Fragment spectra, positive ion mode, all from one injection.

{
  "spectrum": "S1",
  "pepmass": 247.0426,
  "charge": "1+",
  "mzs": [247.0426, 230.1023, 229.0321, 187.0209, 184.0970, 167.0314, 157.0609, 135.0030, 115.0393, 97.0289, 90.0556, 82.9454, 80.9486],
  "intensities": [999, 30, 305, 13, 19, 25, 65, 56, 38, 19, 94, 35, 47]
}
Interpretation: Likely formula C7H12O8 ([M+Na]+, ion C7H12NaO8+). Retention 21 s.
Assigned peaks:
- 247.0426: C7H12NaO8+ precursor
- 229.0321: C7H10NaO7+ loss of H2O
- 167.0314: C6H8NaO4+ loss of CH4O4
- 115.0393: C5H7O3+
- 97.0289: C5H5O2+
Candidates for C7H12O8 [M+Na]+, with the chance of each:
- 2,3,4,5,6-pentahydroxy-7-oxoheptanoic acid, O=CC(O)C(O)C(O)C(O)C(O)C(=O)O 0.06
- 2,3-dihydroxy-3-(3,4,5-trihydroxyoxolan-2-yl)propanoic acid, O=C(O)C(O)C(O)C1OC(O)C(O)C1O 0.06
- O=C(O)OCC1OC(O)C(O)C(O)C1O 0.05
- O=C(O)C(O)C1OC(O)C(O)C(O)C1O (in silico) 0.03
- none of these 0.80

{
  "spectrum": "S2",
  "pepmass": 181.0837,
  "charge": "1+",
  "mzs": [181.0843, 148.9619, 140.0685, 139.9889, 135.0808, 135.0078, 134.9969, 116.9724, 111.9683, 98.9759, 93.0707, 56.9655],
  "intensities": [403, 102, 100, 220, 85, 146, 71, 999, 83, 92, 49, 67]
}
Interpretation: Unknown. Retention 156 s.

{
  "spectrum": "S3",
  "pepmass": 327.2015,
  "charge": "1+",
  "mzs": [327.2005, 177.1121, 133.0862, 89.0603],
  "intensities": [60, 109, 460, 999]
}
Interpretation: Best structure, with high confidence: heptaethylene glycol, OCCOCCOCCOCCOCCOCCOCCO (C14H30O8, [M+H]+). Class: Organooxygen compounds. Retention 137 s.
Assigned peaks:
- 327.2005: C14H31O8+ precursor
- 177.1121: C8H17O4+ from *CCOCCOCCOCCO
- 133.0862: C6H13O3+ from *CCOCCOCCO
- 89.0603: C4H9O2+ from *CCOCCO
Candidates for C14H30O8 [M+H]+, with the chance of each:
- heptaethylene glycol, OCCOCCOCCOCCOCCOCCOCCO 0.98
- none of these 0.02

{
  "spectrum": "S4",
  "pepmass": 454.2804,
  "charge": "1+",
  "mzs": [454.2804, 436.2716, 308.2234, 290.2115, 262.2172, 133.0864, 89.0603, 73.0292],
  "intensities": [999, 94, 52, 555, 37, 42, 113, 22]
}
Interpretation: The ion is C24H40NO7+. Retention 223 s.
Assigned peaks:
- 454.2804: C24H40NO7+ precursor
- 436.2716: C24H38NO6+ loss of H2O
- 308.2234: C18H30NO3+
- 290.2115: C18H28NO2+
- 262.2172: C17H28NO+
- 73.0292: C3H5O2+

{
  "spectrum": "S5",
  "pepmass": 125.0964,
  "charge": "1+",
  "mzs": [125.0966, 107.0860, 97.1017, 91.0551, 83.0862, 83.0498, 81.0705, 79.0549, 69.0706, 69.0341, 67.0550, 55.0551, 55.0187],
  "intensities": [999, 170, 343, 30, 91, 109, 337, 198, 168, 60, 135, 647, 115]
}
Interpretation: The ion is C8H13O+. Retention 198 s.
Assigned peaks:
- 125.0966: C8H13O+ precursor
- 107.0860: C8H11+ loss of H2O
- 97.1017: C7H13+ loss of CO
- 91.0551: C7H7+ loss of CH6O
- 83.0862: C6H11+ loss of C2H2O
- 83.0498: C5H7O+ loss of C3H6
- 81.0705: C6H9+ loss of C2H4O
- 79.0549: C6H7+ loss of C2H6O
- 69.0706: C5H9+ loss of C3H4O
- 69.0341: C4H5O+ loss of C4H8
- 67.0550: C5H7+ loss of C3H6O
- 55.0551: C4H7+ loss of C4H6O
- 55.0187: C3H3O+ loss of C5H10

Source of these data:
Species: Homo sapiens
Mass spectrometer: Q Exactive
Material: cerebrospinal fluid
Extract: methanol-water (4:1)
Method: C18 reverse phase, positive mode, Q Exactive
Clinical group: Alzheimer's disease or chronic illness
Title: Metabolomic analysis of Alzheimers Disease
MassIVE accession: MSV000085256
